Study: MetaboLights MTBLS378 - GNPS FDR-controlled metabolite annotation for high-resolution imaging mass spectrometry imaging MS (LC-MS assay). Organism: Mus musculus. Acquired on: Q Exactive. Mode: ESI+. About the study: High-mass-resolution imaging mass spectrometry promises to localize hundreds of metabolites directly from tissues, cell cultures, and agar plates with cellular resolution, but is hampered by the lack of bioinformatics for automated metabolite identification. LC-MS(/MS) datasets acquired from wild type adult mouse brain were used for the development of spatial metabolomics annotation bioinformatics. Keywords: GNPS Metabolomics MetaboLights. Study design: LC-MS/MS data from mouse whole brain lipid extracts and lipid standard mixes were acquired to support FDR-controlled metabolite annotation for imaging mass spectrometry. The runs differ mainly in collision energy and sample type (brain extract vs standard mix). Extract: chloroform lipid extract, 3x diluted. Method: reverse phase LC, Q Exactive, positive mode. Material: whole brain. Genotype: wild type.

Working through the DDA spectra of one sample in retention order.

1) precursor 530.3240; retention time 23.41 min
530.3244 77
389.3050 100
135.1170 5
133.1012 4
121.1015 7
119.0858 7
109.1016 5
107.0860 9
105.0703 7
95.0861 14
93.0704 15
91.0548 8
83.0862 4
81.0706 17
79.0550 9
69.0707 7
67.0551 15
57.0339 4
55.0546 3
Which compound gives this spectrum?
Fragments are those of a lysophosphatidylethanolamine. Mass fits LPE 22:4, C27H48NO7P, as [M+H]+.

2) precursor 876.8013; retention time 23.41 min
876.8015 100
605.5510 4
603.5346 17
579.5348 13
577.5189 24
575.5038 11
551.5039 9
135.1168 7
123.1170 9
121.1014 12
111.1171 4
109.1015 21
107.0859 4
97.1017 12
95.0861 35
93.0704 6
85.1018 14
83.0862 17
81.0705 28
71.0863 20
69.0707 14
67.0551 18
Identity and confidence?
Lipid: TG 52:2 (C55H102O6, [M+NH4]+).

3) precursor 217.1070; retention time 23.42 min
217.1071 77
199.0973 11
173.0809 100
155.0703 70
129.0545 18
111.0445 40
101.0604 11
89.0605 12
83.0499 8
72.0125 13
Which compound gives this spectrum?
The ion is C10H17O5+.

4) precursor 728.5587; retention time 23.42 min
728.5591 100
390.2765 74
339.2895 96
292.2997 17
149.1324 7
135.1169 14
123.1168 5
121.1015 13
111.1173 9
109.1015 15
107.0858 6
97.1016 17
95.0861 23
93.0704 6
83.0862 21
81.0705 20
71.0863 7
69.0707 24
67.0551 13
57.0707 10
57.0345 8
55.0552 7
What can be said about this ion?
The ion is C41H79NO7P+.

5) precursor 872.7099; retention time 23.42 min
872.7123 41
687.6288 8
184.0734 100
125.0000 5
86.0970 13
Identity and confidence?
PC 42:1, C50H98NO8P, [M+H]+; phosphatidylcholine by its class-specific fragments.

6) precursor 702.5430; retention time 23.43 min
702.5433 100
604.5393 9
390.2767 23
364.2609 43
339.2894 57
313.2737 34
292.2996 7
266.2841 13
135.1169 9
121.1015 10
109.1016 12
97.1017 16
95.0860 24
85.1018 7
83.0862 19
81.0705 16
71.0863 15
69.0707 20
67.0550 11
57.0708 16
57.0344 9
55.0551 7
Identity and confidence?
The ion is C39H77NO7P+. Likely class: Glycerophospholipids.

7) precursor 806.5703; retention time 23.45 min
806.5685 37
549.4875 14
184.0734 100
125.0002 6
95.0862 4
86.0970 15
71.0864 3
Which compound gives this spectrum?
PC 38:6, C46H80NO8P, [M+H]+; phosphatidylcholine by its class-specific fragments.

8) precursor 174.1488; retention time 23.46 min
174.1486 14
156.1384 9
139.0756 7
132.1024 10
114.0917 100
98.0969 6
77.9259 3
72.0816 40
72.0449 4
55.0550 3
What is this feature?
Likely formula C9H19NO2 ([M+H]+, ion C9H20NO2+).
Candidates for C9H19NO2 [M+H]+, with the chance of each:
  0.14 CC(=O)CC(C)NC(C)(C)CO (in silico)
  0.86 none of these

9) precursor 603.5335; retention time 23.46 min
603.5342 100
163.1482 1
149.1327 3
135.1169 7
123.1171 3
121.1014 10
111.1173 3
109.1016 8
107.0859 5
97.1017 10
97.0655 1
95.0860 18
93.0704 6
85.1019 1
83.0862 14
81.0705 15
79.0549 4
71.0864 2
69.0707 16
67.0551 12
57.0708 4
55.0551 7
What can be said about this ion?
Likely formula C39H72O5 ([M+H-H2O]+, ion C39H71O4+).

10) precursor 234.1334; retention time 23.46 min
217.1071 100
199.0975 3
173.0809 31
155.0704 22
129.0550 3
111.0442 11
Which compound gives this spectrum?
The ion is C10H20NO5+.

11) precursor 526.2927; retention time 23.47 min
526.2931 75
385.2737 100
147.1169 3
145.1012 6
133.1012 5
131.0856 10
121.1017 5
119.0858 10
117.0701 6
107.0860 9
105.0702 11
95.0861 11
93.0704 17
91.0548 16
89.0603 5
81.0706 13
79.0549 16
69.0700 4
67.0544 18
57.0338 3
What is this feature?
lysophosphatidylethanolamine; LPE 22:6; C27H44NO7P; [M+H]+.

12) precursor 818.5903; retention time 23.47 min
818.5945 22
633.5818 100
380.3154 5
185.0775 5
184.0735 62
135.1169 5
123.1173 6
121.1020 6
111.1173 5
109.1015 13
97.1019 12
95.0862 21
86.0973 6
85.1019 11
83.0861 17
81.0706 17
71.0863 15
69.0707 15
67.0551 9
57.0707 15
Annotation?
[M+H]+ of PS 38:1, C44H84NO10P (rule-based lipid annotation). Only the total of carbons and double bonds is known.

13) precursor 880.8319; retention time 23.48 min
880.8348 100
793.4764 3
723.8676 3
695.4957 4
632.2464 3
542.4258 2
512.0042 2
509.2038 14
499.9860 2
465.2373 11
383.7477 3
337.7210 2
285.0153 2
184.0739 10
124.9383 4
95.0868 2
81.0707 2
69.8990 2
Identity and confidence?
Unassigned.

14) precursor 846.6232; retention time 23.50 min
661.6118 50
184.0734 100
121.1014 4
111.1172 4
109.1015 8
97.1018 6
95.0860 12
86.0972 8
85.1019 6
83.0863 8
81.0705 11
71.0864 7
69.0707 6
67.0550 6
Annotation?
Level 3: PS 40:1 | C46H88NO10P | [M+H]+.

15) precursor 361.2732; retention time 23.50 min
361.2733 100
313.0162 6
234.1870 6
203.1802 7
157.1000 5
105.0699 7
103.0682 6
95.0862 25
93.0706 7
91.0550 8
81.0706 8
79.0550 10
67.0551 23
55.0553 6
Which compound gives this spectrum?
The ion is C23H37O3+.
Candidates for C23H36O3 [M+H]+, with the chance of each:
  0.16 O-Arachidonoyl Glycidol, CCCCCC=CCC=CCC=CCC=CCCCC(=O)OCC1CO1
  0.84 none of these

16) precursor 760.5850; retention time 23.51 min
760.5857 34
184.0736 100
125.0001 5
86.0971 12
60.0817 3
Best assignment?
Level 3: PC 34:1 | C42H82NO8P | [M+H]+. Sum composition; the individual chains are not resolved.

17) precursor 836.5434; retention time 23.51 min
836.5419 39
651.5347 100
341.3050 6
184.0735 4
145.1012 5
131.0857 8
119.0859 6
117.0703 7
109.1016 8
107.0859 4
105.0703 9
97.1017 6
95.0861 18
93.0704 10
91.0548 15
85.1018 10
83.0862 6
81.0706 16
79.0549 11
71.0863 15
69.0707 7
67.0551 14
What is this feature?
Lipid: PS 40:6 (C46H78NO10P, [M+H]+).

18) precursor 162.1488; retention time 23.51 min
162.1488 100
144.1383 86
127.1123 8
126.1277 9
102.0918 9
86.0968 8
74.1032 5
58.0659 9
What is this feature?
The ion is C8H20NO2+.

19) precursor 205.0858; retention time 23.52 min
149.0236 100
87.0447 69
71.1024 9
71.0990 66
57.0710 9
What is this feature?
The ion is C12H13O3+.
Candidates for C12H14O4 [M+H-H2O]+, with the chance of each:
  0.30 Diethyl phthalate, CCOC(=O)c1ccccc1C(=O)OCC
  0.08 Monobutyl phthalate, CCCCOC(=O)c1ccccc1C(=O)O
  0.62 none of these

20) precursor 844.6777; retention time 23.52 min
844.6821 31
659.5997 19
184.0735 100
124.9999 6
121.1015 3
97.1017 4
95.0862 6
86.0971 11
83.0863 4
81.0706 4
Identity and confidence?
Fragments are those of a phosphatidylcholine. Mass fits PC 40:1, C48H94NO8P, as [M+H]+. Sum composition; the individual chains are not resolved.

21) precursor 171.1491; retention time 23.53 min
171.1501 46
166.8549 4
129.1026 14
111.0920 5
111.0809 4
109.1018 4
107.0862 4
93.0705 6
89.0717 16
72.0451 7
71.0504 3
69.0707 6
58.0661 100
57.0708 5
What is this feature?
The ion is C9H19N2O+.
Candidates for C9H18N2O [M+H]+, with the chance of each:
  0.11 3-Cyclohexyl-1,1-dimethylurea, CN(C)C(=O)NC1CCCCC1
  0.89 none of these

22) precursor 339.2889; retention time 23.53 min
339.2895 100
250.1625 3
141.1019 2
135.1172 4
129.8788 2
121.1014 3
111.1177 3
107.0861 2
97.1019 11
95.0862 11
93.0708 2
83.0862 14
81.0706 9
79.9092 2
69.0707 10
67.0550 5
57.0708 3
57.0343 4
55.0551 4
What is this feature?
The ion is C21H39O3+.

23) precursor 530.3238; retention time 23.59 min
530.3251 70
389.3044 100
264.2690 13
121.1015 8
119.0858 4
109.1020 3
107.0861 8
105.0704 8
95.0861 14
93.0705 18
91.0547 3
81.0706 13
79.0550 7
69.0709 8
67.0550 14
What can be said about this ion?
lysophosphatidylethanolamine; LPE 22:4; C27H48NO7P; [M+H]+.

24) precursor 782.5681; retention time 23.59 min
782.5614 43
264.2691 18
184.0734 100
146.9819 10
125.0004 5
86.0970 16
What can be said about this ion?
The ion is C42H82NNaO8P+.

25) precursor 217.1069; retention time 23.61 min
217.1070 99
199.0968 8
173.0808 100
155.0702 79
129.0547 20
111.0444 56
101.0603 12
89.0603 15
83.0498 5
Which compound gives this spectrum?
The ion is C10H17O5+.
